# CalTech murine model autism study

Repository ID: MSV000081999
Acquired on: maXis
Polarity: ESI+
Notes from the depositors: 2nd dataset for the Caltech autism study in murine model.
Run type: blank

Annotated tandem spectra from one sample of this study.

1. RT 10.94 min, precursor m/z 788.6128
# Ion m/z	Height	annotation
184.0729	999	C5H15NO4P+
788.6233	382	C44H87NO8P+ precursor
605.5478	145	C39H73O4+ (loss of C5H14NO4P)
124.9989	66	C2H6O4P+
86.0975	62	C5H12N+
607.5655	62	C39H75O4+ (loss of C5H12NO4P)
185.0720	44
603.5322	43	C39H71O4+ (loss of C5H16NO4P)
786.5203	40
185.0416	38
262.1980	38
572.4014	36
341.2624	35
215.0362	34
Identity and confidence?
Level 3: PC 36:1 | C44H86NO8P | [M+H]+. Only the total of carbons and double bonds is known.

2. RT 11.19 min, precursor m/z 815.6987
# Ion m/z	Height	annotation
184.0734	999	C5H15NO4P+
815.6948	303	C47H96N2O6P+ precursor
185.0806	54
86.0947	53
813.6863	49
729.9818	47
124.9983	44
813.6100	41
104.1064	36
264.2701	32
Best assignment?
SM 42:1;O2, C47H95N2O6P, [M+H]+; sphingomyelin by its class-specific fragments.

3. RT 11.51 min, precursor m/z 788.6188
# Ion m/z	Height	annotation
184.0717	999	C5H15NO4P+
605.5597	185
788.6087	163	C44H87NO8P+ precursor
185.0753	69
606.5449	66	C38H72NO4+ (loss of C6H15O4P)
786.5970	43
785.6302	39
124.9943	38
687.6817	36
284.8130	33
Annotation?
phosphatidylcholine; PC 36:1; C44H86NO8P; [M+H]+. Only the total of carbons and double bonds is known.

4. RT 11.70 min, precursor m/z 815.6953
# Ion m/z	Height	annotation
184.0723	999	C5H15NO4P+
815.7019	201	C47H96N2O6P+ precursor
813.6832	114
185.0766	66
124.9974	58	C4HN2O3+
813.5840	37
Identity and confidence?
[M+H]+ of SM 42:1;O2, C47H95N2O6P (rule-based lipid annotation).

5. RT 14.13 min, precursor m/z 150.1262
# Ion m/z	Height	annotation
150.1266	999	C10H16N+ precursor
91.0541	108	C7H7+ (loss of C3H9N)
135.1048	62
133.0728	51
105.0683	48	C8H9+ (loss of C2H7N)
121.0908	48
134.0915	48
Which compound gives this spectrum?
The ion is C10H16N+. Class: Benzene and substituted derivatives.
